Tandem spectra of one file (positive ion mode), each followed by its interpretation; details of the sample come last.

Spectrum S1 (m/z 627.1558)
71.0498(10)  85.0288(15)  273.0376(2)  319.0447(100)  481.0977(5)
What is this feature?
Likely formula C27H30O17 ([M+H]+, ion C27H31O17+). Class: Flavonoids. Estimated probability 0.93.
Peak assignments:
  71.0498: C4H7O+
  85.0288: C4H5O2+
  319.0447: C15H11O8+
  481.0977: C21H21O13+

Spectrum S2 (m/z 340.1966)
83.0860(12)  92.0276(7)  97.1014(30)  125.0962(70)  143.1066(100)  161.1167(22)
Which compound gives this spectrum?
Likely formula C14H26O8 ([M+NH4]+, ion C14H30NO8+). Class: Fatty Acyls. Estimated probability 0.98.
Peak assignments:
  83.0860: C6H11+
  97.1014: C7H13+
  125.0962: C8H13O+
  143.1066: C8H15O2+
  161.1167: C8H17O3+

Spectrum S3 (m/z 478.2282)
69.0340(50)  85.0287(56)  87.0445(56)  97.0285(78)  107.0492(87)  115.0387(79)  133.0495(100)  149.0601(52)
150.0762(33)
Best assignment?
The ion is C21H36NO11+. Class: Fatty Acyls. Estimated probability 0.99.
Peak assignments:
  69.0340: C4H5O+
  85.0287: C4H5O2+
  87.0445: C4H7O2+
  97.0285: C5H5O2+
  107.0492: C7H7O+
  115.0387: C5H7O3+
  133.0495: C5H9O4+
  149.0601: C9H9O2+
  150.0762: C5H12NO4+

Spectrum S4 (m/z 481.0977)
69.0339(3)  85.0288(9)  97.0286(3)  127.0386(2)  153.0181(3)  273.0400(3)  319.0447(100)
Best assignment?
Level 2: Myricetin-3-O-galactoside | C21H20O13 | [M+H]+ | Oc1cc(-c2oc3cc(O)cc(O)c3c(=O)c2OC2OC(CO)C(O)C(O)C2O)cc(O)c1O Regioisomers cannot be ruled out by MS2. Compound class: Flavonoids.
Peak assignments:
  85.0288: C4H5O2+
  97.0286: C5H5O2+
  127.0386: C6H7O3+
  319.0447: C15H11O8+

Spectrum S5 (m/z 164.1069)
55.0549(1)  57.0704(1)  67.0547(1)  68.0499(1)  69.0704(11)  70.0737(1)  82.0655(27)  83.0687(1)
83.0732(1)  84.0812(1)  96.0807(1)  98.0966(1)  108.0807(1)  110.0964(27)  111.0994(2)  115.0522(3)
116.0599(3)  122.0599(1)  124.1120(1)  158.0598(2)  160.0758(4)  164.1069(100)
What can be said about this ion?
The ion is C10H14NO+. Estimated probability 0.98.
Peak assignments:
  55.0549: C4H7+
  69.0704: C5H9+ (loss of C5H5NO)
  82.0655: C5H8N+ (loss of C5H6O)
  84.0812: C5H10N+ (loss of C5H4O)
  110.0964: C7H12N+ (loss of C3H2O)
  164.1069: C10H14NO+ precursor

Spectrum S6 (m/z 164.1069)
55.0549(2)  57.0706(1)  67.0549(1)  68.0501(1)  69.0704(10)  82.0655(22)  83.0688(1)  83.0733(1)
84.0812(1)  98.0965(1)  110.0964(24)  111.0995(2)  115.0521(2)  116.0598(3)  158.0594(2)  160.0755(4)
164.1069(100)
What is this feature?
The ion is C10H14NO+. Estimated probability 0.98.
Peak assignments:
  55.0549: C4H7+
  69.0704: C5H9+ (loss of C5H5NO)
  82.0655: C5H8N+ (loss of C5H6O)
  84.0812: C5H10N+ (loss of C5H4O)
  110.0964: C7H12N+ (loss of C3H2O)
  164.1069: C10H14NO+ precursor

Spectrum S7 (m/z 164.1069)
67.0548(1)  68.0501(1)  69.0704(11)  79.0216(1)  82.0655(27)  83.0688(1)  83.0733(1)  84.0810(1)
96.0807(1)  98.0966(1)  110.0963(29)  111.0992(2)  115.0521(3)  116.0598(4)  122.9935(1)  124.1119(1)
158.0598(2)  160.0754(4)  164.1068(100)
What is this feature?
The ion is C10H14NO+. Estimated probability 0.98.
Peak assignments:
  67.0548: C5H7+ (loss of C5H7NO)
  69.0704: C5H9+ (loss of C5H5NO)
  82.0655: C5H8N+ (loss of C5H6O)
  110.0963: C7H12N+ (loss of C3H2O)
  164.1068: C10H14NO+ precursor

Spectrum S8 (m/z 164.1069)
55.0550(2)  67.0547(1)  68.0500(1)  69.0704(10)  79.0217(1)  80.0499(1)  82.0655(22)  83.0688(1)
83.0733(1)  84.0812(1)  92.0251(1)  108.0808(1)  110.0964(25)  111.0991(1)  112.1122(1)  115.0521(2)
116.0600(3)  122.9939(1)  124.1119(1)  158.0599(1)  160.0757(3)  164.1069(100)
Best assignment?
The ion is C10H14NO+. Estimated probability 0.98.
Peak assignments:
  55.0550: C4H7+
  67.0547: C5H7+ (loss of C5H7NO)
  69.0704: C5H9+ (loss of C5H5NO)
  82.0655: C5H8N+ (loss of C5H6O)
  84.0812: C5H10N+ (loss of C5H4O)
  110.0964: C7H12N+ (loss of C3H2O)
  164.1069: C10H14NO+ precursor

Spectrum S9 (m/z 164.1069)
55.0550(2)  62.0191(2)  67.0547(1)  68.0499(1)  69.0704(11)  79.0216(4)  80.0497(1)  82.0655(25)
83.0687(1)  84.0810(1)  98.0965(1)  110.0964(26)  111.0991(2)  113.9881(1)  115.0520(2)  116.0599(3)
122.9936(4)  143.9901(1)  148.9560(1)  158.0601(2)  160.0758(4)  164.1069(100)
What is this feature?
The ion is C10H14NO+. Estimated probability 0.98.
Peak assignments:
  55.0550: C4H7+
  67.0547: C5H7+ (loss of C5H7NO)
  69.0704: C5H9+ (loss of C5H5NO)
  82.0655: C5H8N+ (loss of C5H6O)
  84.0810: C5H10N+ (loss of C5H4O)
  110.0964: C7H12N+ (loss of C3H2O)
  164.1069: C10H14NO+ precursor

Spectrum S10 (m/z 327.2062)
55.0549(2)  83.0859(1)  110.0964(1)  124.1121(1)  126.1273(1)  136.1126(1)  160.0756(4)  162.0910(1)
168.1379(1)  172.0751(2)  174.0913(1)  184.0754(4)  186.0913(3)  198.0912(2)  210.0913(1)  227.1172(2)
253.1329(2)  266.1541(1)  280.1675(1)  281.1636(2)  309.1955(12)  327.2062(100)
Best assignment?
Level 2: hydroquinidine | C20H26N2O2 | [M+H]+ | CCC1CN2CCC1CC2C(O)c1ccnc2ccc(OC)cc12. Class: Alkaloids and derivatives > Cinchona alkaloids.
Peak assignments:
  83.0859: C6H11+
  110.0964: C7H12N+
  124.1121: C8H14N+
  126.1273: C8H16N+
  136.1126: C9H14N+
  160.0756: C10H10NO+
  168.1379: C10H18NO+
  172.0751: C11H10NO+
  174.0913: C11H12NO+
  184.0754: C12H10NO+
  186.0913: C12H12NO+
  198.0912: C13H12NO+
  210.0913: C14H12NO+
  227.1172: C14H15N2O+
  253.1329: C16H17N2O+ (loss of C4H10O)
  266.1541: C18H20NO+ (loss of C2H7NO)
  309.1955: C20H25N2O+ (loss of H2O)
  327.2062: C20H27N2O2+ precursor

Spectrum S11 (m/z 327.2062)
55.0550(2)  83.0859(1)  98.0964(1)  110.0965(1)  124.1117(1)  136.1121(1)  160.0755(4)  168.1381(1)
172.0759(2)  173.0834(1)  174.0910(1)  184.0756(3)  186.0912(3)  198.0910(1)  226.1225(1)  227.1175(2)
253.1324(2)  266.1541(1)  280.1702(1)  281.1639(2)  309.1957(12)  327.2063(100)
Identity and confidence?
C20H26N2O2, seen as [M+H]+. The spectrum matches hydroquinidine, CCC1CN2CCC1CC2C(O)c1ccnc2ccc(OC)cc12 (MSI level 2). Class: Alkaloids and derivatives / Cinchona alkaloids.
Peak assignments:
  55.0550: C4H7+
  83.0859: C6H11+
  98.0964: C6H12N+
  110.0965: C7H12N+
  124.1117: C8H14N+
  136.1121: C9H14N+
  160.0755: C10H10NO+
  168.1381: C10H18NO+
  172.0759: C11H10NO+
  174.0910: C11H12NO+
  184.0756: C12H10NO+
  186.0912: C12H12NO+
  198.0910: C13H12NO+
  226.1225: C15H16NO+
  227.1175: C14H15N2O+
  266.1541: C18H20NO+ (loss of C2H7NO)
  280.1702: C19H22NO+ (loss of CH5NO)
  281.1639: C18H21N2O+ (loss of C2H6O)
  309.1957: C20H25N2O+ (loss of H2O)
  327.2063: C20H27N2O2+ precursor

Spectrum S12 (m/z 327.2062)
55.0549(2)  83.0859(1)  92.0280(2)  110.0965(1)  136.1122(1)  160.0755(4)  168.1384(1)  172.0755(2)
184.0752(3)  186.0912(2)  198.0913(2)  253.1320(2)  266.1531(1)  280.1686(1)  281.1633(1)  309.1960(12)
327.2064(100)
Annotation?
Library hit: hydroquinidine; C20H26N2O2; [M+H]+; CCC1CN2CCC1CC2C(O)c1ccnc2ccc(OC)cc12. (Alkaloids and derivatives > Cinchona alkaloids).
Peak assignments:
  55.0549: C4H7+
  160.0755: C10H10NO+
  172.0755: C11H10NO+
  184.0752: C12H10NO+
  186.0912: C12H12NO+
  198.0913: C13H12NO+
  309.1960: C20H25N2O+ (loss of H2O)
  327.2064: C20H27N2O2+ precursor

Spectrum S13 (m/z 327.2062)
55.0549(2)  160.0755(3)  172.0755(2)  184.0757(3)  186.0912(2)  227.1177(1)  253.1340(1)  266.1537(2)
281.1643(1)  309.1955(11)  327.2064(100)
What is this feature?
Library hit: hydroquinidine; C20H26N2O2; [M+H]+; CCC1CN2CCC1CC2C(O)c1ccnc2ccc(OC)cc12. (Alkaloids and derivatives > Cinchona alkaloids).
Peak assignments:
  55.0549: C4H7+
  160.0755: C10H10NO+
  172.0755: C11H10NO+
  184.0757: C12H10NO+
  186.0912: C12H12NO+
  227.1177: C14H15N2O+
  253.1340: C16H17N2O+ (loss of C4H10O)
  281.1643: C18H21N2O+ (loss of C2H6O)
  309.1955: C20H25N2O+ (loss of H2O)
  327.2064: C20H27N2O2+ precursor

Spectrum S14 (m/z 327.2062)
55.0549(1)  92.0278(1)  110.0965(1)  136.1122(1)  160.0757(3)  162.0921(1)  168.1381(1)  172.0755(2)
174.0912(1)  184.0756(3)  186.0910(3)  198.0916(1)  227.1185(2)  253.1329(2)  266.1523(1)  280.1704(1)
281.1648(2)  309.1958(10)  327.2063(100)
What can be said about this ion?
[M+H]+ of hydroquinidine (C20H26N2O2); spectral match. CCC1CN2CCC1CC2C(O)c1ccnc2ccc(OC)cc12. Belongs to Alkaloids and derivatives / Cinchona alkaloids.
Peak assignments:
  55.0549: C4H7+
  160.0757: C10H10NO+
  172.0755: C11H10NO+
  184.0756: C12H10NO+
  186.0910: C12H12NO+
  198.0916: C13H12NO+
  227.1185: C14H15N2O+
  253.1329: C16H17N2O+ (loss of C4H10O)
  281.1648: C18H21N2O+ (loss of C2H6O)
  309.1958: C20H25N2O+ (loss of H2O)
  327.2063: C20H27N2O2+ precursor

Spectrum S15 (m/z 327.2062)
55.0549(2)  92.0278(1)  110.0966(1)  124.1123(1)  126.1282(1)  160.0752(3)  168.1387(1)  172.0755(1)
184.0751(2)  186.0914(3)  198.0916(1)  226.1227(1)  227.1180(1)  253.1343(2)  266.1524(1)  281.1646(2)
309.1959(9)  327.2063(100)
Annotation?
Neutral formula C20H26N2O2 ([M+H]+); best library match hydroquinidine, SMILES CCC1CN2CCC1CC2C(O)c1ccnc2ccc(OC)cc12. Belongs to Alkaloids and derivatives > Cinchona alkaloids.
Peak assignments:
  55.0549: C4H7+
  160.0752: C10H10NO+
  172.0755: C11H10NO+
  184.0751: C12H10NO+
  186.0914: C12H12NO+
  198.0916: C13H12NO+
  227.1180: C14H15N2O+
  253.1343: C16H17N2O+ (loss of C4H10O)
  281.1646: C18H21N2O+ (loss of C2H6O)
  309.1959: C20H25N2O+ (loss of H2O)
  327.2063: C20H27N2O2+ precursor

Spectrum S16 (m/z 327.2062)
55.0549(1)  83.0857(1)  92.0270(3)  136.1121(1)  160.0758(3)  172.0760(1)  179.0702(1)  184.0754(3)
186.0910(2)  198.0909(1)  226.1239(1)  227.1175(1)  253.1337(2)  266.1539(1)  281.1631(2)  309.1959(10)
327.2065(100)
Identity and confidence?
Neutral formula C20H26N2O2 ([M+H]+); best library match hydroquinidine, SMILES CCC1CN2CCC1CC2C(O)c1ccnc2ccc(OC)cc12. Compound class: Cinchona alkaloids.
Peak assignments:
  55.0549: C4H7+
  160.0758: C10H10NO+
  172.0760: C11H10NO+
  184.0754: C12H10NO+
  186.0910: C12H12NO+
  198.0909: C13H12NO+
  227.1175: C14H15N2O+
  253.1337: C16H17N2O+ (loss of C4H10O)
  309.1959: C20H25N2O+ (loss of H2O)
  327.2065: C20H27N2O2+ precursor

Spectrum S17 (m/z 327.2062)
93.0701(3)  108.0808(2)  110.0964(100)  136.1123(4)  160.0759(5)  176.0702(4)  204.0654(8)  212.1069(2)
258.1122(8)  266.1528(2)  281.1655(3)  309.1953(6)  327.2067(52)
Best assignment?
Tentative composition C20H27N2O2+. Estimated probability 0.80.
Peak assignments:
  110.0964: C7H12N+
  160.0759: C10H10NO+
  309.1953: C20H25N2O+ (loss of H2O)
  327.2067: C20H27N2O2+ precursor

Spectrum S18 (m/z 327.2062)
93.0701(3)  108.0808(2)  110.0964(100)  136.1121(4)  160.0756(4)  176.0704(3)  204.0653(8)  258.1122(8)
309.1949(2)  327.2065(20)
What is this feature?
Tentative composition C20H27N2O2+. Estimated probability 0.80.
Peak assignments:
  110.0964: C7H12N+
  160.0756: C10H10NO+
  327.2065: C20H27N2O2+ precursor

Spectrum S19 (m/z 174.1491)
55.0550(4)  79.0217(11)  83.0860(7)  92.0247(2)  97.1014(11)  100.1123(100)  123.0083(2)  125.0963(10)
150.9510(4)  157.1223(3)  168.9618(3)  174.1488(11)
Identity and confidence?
Likely formula C9H19NO2 ([M+H]+, ion C9H20NO2+). Estimated probability 0.97.
Peak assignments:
  83.0860: C6H11+ (loss of C3H9NO2)
  97.1014: C7H13+ (loss of C2H7NO2)
  100.1123: C6H14N+ (loss of C3H6O2)
  125.0963: C8H13O+ (loss of CH7NO)
  174.1488: C9H20NO2+ precursor

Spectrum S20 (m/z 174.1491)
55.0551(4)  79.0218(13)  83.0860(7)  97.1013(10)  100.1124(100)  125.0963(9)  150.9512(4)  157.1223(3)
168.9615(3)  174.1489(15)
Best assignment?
Likely formula C9H19NO2 ([M+H]+, ion C9H20NO2+). Estimated probability 0.97.
Peak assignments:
  55.0551: C4H7+
  83.0860: C6H11+ (loss of C3H9NO2)
  97.1013: C7H13+ (loss of C2H7NO2)
  100.1124: C6H14N+ (loss of C3H6O2)
  125.0963: C8H13O+ (loss of CH7NO)
  174.1489: C9H20NO2+ precursor

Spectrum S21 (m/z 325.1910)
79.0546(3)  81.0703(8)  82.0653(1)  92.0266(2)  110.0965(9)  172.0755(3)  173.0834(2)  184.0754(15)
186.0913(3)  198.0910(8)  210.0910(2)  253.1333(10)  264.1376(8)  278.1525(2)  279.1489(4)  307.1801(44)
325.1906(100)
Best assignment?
Level 2: Quinidine | C20H24N2O2 | [M+H]+ | C=CC1CN2CCC1CC2C(O)c1ccnc2ccc(OC)cc12. Belongs to Alkaloids and derivatives > Cinchona alkaloids.
Peak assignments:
  79.0546: C6H7+
  81.0703: C6H9+
  110.0965: C7H12N+
  172.0755: C11H10NO+
  184.0754: C12H10NO+
  186.0913: C12H12NO+
  198.0910: C13H12NO+
  253.1333: C16H17N2O+ (loss of C4H8O)
  264.1376: C18H18NO+ (loss of C2H7NO)
  279.1489: C18H19N2O+ (loss of C2H6O)
  307.1801: C20H23N2O+ (loss of H2O)
  325.1906: C20H25N2O2+ precursor

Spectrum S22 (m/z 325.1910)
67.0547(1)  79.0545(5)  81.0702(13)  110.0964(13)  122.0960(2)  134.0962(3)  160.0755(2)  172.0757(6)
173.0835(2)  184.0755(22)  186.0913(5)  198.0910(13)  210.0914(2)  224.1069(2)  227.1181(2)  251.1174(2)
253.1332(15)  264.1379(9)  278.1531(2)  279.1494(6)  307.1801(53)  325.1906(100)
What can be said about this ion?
Putatively Quinidine (C20H24N2O2, [M+H]+): C=CC1CN2CCC1CC2C(O)c1ccnc2ccc(OC)cc12. (Cinchona alkaloids).
Peak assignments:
  79.0545: C6H7+
  81.0702: C6H9+
  110.0964: C7H12N+
  134.0962: C9H12N+
  160.0755: C10H10NO+
  172.0757: C11H10NO+
  184.0755: C12H10NO+
  186.0913: C12H12NO+
  198.0910: C13H12NO+
  251.1174: C16H15N2O+ (loss of C4H10O)
  253.1332: C16H17N2O+ (loss of C4H8O)
  264.1379: C18H18NO+ (loss of C2H7NO)
  279.1494: C18H19N2O+ (loss of C2H6O)
  307.1801: C20H23N2O+ (loss of H2O)
  325.1906: C20H25N2O2+ precursor

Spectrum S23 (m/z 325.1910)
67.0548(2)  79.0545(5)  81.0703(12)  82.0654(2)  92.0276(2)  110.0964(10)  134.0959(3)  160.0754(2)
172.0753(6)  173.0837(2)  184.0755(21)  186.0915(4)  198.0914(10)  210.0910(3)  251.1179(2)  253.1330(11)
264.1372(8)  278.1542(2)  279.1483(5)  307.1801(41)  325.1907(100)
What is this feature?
C20H24N2O2, seen as [M+H]+. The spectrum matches Quinidine, C=CC1CN2CCC1CC2C(O)c1ccnc2ccc(OC)cc12 (MSI level 2). Compound class: Alkaloids and derivatives / Cinchona alkaloids.
Peak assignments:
  79.0545: C6H7+
  81.0703: C6H9+
  110.0964: C7H12N+
  134.0959: C9H12N+
  160.0754: C10H10NO+
  172.0753: C11H10NO+
  184.0755: C12H10NO+
  186.0915: C12H12NO+
  198.0914: C13H12NO+
  251.1179: C16H15N2O+ (loss of C4H10O)
  253.1330: C16H17N2O+ (loss of C4H8O)
  279.1483: C18H19N2O+ (loss of C2H6O)
  307.1801: C20H23N2O+ (loss of H2O)
  325.1907: C20H25N2O2+ precursor

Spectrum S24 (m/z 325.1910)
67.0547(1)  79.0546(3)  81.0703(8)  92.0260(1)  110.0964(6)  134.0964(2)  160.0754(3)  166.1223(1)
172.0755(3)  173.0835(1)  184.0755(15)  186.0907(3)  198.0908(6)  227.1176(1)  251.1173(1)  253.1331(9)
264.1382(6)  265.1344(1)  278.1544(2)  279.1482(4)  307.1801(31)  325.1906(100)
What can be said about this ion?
Level 2: Quinidine | C20H24N2O2 | [M+H]+ | C=CC1CN2CCC1CC2C(O)c1ccnc2ccc(OC)cc12. Class: Alkaloids and derivatives > Cinchona alkaloids.
Peak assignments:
  79.0546: C6H7+
  81.0703: C6H9+
  110.0964: C7H12N+
  134.0964: C9H12N+
  160.0754: C10H10NO+
  166.1223: C10H16NO+
  172.0755: C11H10NO+
  184.0755: C12H10NO+
  186.0907: C12H12NO+
  198.0908: C13H12NO+
  251.1173: C16H15N2O+ (loss of C4H10O)
  253.1331: C16H17N2O+ (loss of C4H8O)
  264.1382: C18H18NO+ (loss of C2H7NO)
  307.1801: C20H23N2O+ (loss of H2O)
  325.1906: C20H25N2O2+ precursor

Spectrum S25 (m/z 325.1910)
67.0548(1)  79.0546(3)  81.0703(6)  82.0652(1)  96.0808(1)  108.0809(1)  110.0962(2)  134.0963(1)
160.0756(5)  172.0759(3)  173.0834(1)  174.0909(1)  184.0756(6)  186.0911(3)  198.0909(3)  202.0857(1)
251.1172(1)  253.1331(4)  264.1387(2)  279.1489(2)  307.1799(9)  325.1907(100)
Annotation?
Level 2: Quinidine | C20H24N2O2 | [M+H]+ | C=CC1CN2CCC1CC2C(O)c1ccnc2ccc(OC)cc12. Compound class: Alkaloids and derivatives > Cinchona alkaloids.
Peak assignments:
  67.0548: C5H7+
  79.0546: C6H7+
  81.0703: C6H9+
  82.0652: C5H8N+
  96.0808: C6H10N+
  108.0809: C7H10N+
  110.0962: C7H12N+
  134.0963: C9H12N+
  160.0756: C10H10NO+
  172.0759: C11H10NO+
  173.0834: C11H11NO+•
  174.0909: C11H12NO+
  184.0756: C12H10NO+
  186.0911: C12H12NO+
  198.0909: C13H12NO+
  202.0857: C12H12NO2+
  251.1172: C16H15N2O+ (loss of C4H10O)
  253.1331: C16H17N2O+ (loss of C4H8O)
  264.1387: C18H18NO+ (loss of C2H7NO)
  279.1489: C18H19N2O+ (loss of C2H6O)
  307.1799: C20H23N2O+ (loss of H2O)
  325.1907: C20H25N2O2+ precursor
